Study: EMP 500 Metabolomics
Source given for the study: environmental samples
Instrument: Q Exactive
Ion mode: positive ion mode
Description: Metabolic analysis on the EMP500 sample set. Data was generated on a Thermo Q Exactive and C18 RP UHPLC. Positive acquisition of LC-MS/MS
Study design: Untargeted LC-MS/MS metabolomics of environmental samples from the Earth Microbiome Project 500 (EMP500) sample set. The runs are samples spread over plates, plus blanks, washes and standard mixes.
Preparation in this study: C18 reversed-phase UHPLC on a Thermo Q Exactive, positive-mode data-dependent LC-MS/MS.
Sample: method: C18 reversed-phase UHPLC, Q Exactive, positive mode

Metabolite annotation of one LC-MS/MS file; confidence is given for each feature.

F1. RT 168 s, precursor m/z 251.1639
233.1535, 100 C15H21O2+ (H2O lost) | 147.0805, 98 C10H11O+ | 137.0961, 67 | 163.1117, 62 C11H15O+ (C4H8O2 lost) | 119.0856, 58 C9H11+ | 251.1641, 56 precursor | 121.1011, 53 C9H13+ | 131.0854, 47 C10H11+ | 145.1011, 45 C11H13+ | 83.0856, 44 | 107.0855, 41 C8H11+ | 81.0700, 40 C6H9+ | 91.0542, 37 C7H7+ | 149.0962, 36 C10H13O+ | 147.1170, 34 C11H15+ | 93.0698, 34 C7H9+ | 105.0698, 33 C8H9+ | 79.0544, 33 C6H7+
Assignment: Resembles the [M+H-H2O]+ spectrum of Dihydroartemisinin (CC1CCC2C(C)C(O)OC3OC4(C)CCC1C32OO4, m/z 267.1591); the precursor differs by -O. That gives C15H23O3+. The link is tentative.

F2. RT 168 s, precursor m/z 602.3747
99.0440, 100 C5H7O2+ | 89.0597, 67 C4H9O2+ | 133.0859, 39 C6H13O3+ | 73.0286, 24 C3H5O2+ | 99.0804, 18 C6H11O+ | 117.0546, 18 C5H9O3+ | 87.0441, 11 C4H7O2+ | 161.0809, 10 C7H13O4+ | 177.1122, 9 C8H17O4+ | 81.0700, 8 C6H9+ | 143.1067, 5 C8H15O2+ | 55.0183, 5 C3H3O+ | 347.2066, 5 | 391.2326, 4 | 187.1328, 3 | 447.3463, 3 | 131.0703, 3 | 205.1070, 3
Assignment: Likely formula C27H52O13 ([M+NH4]+, ion C27H56NO13+). (p = 0.98)

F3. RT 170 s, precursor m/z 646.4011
99.0440, 100 C5H7O2+ | 89.0597, 70 C4H9O2+ | 133.0859, 41 C6H13O3+ | 73.0286, 25 C3H5O2+ | 117.0546, 18 C5H9O3+ | 99.0804, 16 C6H11O+ | 87.0441, 12 C4H7O2+ | 177.1121, 11 C8H17O4+ | 161.0809, 9 C7H13O4+ | 81.0700, 7 C6H9+ | 55.0183, 5 C3H3O+ | 143.1067, 5 C8H15O2+ | 131.0702, 3 | 391.2329, 3 | 205.1071, 3 | 447.3471, 3 | 347.2066, 3 | 100.0473, 2
Assignment: Likely formula C29H56O14 ([M+NH4]+, ion C29H60NO14+). Class: Carboxylic acids and derivatives. (p = 0.97).
Candidates for C29H56O14 [M+NH4]+, with the chance of each: C#CCOCCOCCOCCOCCOCCOCCOCCOCCOCCOCCOCCOCCOCCO 21% | something else 79%

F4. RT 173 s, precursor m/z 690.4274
99.0440, 100 C5H7O2+ | 89.0597, 67 C4H9O2+ | 133.0859, 40 C6H13O3+ | 99.0804, 15 C6H11O+ | 73.0286, 14 C3H5O2+ | 87.0441, 13 C4H7O2+ | 117.0546, 12 C5H9O3+ | 177.1121, 9 C8H17O4+ | 81.0700, 6 C6H9+ | 55.0183, 6 C3H3O+ | 161.0809, 5 C7H13O4+ | 143.1067, 4 C8H15O2+ | 131.0703, 3 | 100.0473, 2 | 447.3469, 2 | 205.1073, 2 | 303.1792, 2 | 143.0703, 2
Assignment: Likely formula C31H60O15 ([M+NH4]+, ion C31H64NO15+). (p = 0.98).
Candidates for C31H60O15 [M+NH4]+, with the chance of each: C#CCOCCOCCOCCOCCOCCOCCOCCOCCOCCOCCOCCOCCOCCOCCO 19% | C=CC(=O)OCCOCCOCCOCCOCCOCCOCCOCCOCCOCCOCCOCCOCCOCC 6% | something else 75%

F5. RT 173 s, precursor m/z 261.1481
91.0542, 100 C7H7+ | 131.0856, 90 C10H11+ | 93.0699, 90 C7H9+ | 117.0699, 85 C9H9+ | 121.0648, 72 C8H9O+ | 261.1491, 68 precursor | 159.0806, 64 C11H11O+ | 155.0856, 59 C12H11+ | 79.0544, 58 C6H7+ | 197.1325, 54 C15H17+ (CH2O2 + H2O lost) | 67.0546, 48 C5H7+ | 147.0804, 47 C10H11O+ | 129.0698, 47 C10H9+ | 169.1012, 44 C13H13+ (C3H8O3 lost) | 105.0699, 43 C8H9+ | 81.0700, 40 C6H9+ | 111.0440, 39 C6H7O2+ | 119.0855, 38 C9H11+
Assignment: Ion formula C16H21O3+; adduct and structure open. (p = 1.00)

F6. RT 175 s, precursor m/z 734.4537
99.0441, 100 C5H7O2+ | 89.0597, 69 C4H9O2+ | 133.0859, 40 C6H13O3+ | 99.0804, 14 C6H11O+ | 87.0441, 14 C4H7O2+ | 73.0286, 11 C3H5O2+ | 177.1122, 9 C8H17O4+ | 117.0546, 9 C5H9O3+ | 55.0183, 7 C3H3O+ | 81.0700, 6 C6H9+ | 143.1067, 4 | 161.0809, 4 | 131.0703, 3 | 143.0703, 2 | 447.3468, 2 | 100.0473, 2 | 113.0960, 2 | 73.0650, 2
Assignment: Likely formula C33H64O16 ([M+NH4]+, ion C33H68NO16+). (p = 0.96)

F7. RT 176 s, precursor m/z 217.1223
157.1014, 100 C12H13+ (C2H4O2 lost) | 217.1230, 71 precursor | 171.1169, 44 C13H15+ (CH2O2 lost) | 129.0699, 43 C10H9+ (C4H8O2 lost) | 117.0699, 41 C9H9+ | 199.1118, 23 C14H15O+ (H2O lost) | 91.0542, 22 C7H7+ | 143.0857, 21 C11H11+ (C3H6O2 lost) | 105.0699, 20 C8H9+ | 121.0648, 20 C8H9O+ (C6H8O lost) | 93.0699, 20 C7H9+ | 79.0544, 19 C6H7+ | 155.0857, 16 C12H11+ (C2H6O2 lost) | 131.0856, 15 C10H11+ (C4H6O2 lost) | 107.0491, 14 C7H7O+ | 133.0650, 12 C9H9O+ (C5H8O lost) | 181.1013, 12 C14H13+ (2 H2O lost) | 119.0858, 12 C9H11+ (C5H6O2 lost)
Assignment: Ion formula C14H17O2+; adduct and structure open. (p = 1.00)

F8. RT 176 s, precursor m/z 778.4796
99.0440, 100 C5H7O2+ | 89.0597, 67 C4H9O2+ | 133.0859, 40 C6H13O3+ | 87.0441, 15 C4H7O2+ | 99.0804, 13 C6H11O+ | 73.0286, 11 C3H5O2+ | 177.1122, 9 C8H17O4+ | 117.0546, 9 C5H9O3+ | 55.0183, 6 C3H3O+ | 81.0700, 6 C6H9+ | 143.1066, 4 | 161.0809, 3 | 131.0703, 3 | 143.0703, 3 | 447.3466, 2 | 73.0650, 2 | 113.0961, 2 | 187.1328, 2
Assignment: Likely formula C35H68O17 ([M+NH4]+, ion C35H72NO17+). (p = 0.98).
Candidates for C35H68O17 [M+NH4]+, with the chance of each: C#CCOCCOCCOCCOCCOCCOCCOCCOCCOCCOCCOCCOCCOCCOCCOCCOCCO 16% | something else 84%

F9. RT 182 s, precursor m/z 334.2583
71.0494, 100 C4H7O+ | 127.1118, 99 C8H15O+ | 173.1174, 73 C9H17O3+ | 95.0855, 43 C7H11+ | 109.1012, 35 C8H13+ | 249.1848, 24 C16H25O2+ (CH11NO3 lost) | 155.1067, 24 C9H15O2+ | 125.0961, 24 C8H13O+ | 189.1121, 24 C9H17O4+ | 67.0546, 18 C5H7+ | 81.0700, 18 C6H9+ | 97.1012, 18 C7H13+ | 161.0962, 17 C11H13O+ | 93.0699, 14 C7H9+ | 123.0804, 12 C8H11O+ | 227.1642, 12 | 137.0598, 12 C8H9O2+ | 119.0855, 10 C9H11+
Assignment: Likely formula C17H32O5 ([M+NH4]+, ion C17H36NO5+). (p = 0.99)

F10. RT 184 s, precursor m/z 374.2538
85.0285, 100 C4H5O2+ | 374.2541, 50 precursor | 255.1590, 18 C14H23O4+ | 109.0648, 14 C7H9O+ | 60.0812, 12 C3H10N+ | 153.1274, 9 C10H17O+ | 135.1168, 7 C10H15+ | 57.0340, 6 C3H5O+ | 93.0699, 5 C7H9+ | 153.0911, 5 C9H13O2+ | 144.1020, 4 | 133.0648, 4 | 79.0544, 4 | 81.0336, 3 | 117.0699, 3 | 69.0702, 3 | 107.0855, 3 | 145.0648, 3
Assignment: Fragments are those of a acylcarnitine. Mass fits CAR 12:1;O2, C19H35NO6, as [M+H]+. The places of the oxygens and of any double bond are not determined.

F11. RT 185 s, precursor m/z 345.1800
95.0855, 100 C7H11+ | 81.0700, 99 C6H9+ | 93.0699, 66 C7H9+ | 291.1950, 57 | 79.0544, 56 C6H7+ | 107.0855, 56 C8H11+ | 273.1845, 52 C18H25O2+ (CN2O2 lost) | 67.0546, 48 C5H7+ | 119.0855, 37 C9H11+ | 121.1012, 36 C9H13+ | 131.0855, 32 C10H11+ | 109.0648, 29 C7H9O+ | 133.1013, 27 C10H13+ | 105.0699, 27 C8H9+ | 145.1013, 27 C11H13+ | 91.0542, 26 C7H7+ | 149.0962, 26 C10H13O+ | 55.0547, 25 C4H7+
Assignment: Formula C19H24N2O4 ([M+H]+), rings plus double bonds: 9. No structure assigned.

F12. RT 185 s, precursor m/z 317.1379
179.0339, 100 C9H7O4+ | 57.0339, 42 C3H5O+ | 143.0856, 35 C11H11+ | 81.0700, 33 C6H9+ | 129.0699, 32 C10H9+ | 257.1170, 28 C16H17O3+ (C2H4O2 lost) | 299.1271, 25 C18H19O4+ (H2O lost) | 93.0699, 25 C7H9+ | 117.0699, 25 C9H9+ | 185.0597, 24 C12H9O2+ | 123.0804, 23 C8H11O+ | 131.0856, 23 C10H11+ | 91.0542, 22 C7H7+ | 109.0648, 21 C7H9O+ | 105.0699, 21 C8H9+ | 145.1013, 19 C11H13+ | 119.0856, 18 C9H11+ | 79.0544, 18 C6H7+
Assignment: Ion formula C18H21O5+; adduct and structure open. (p = 0.99)
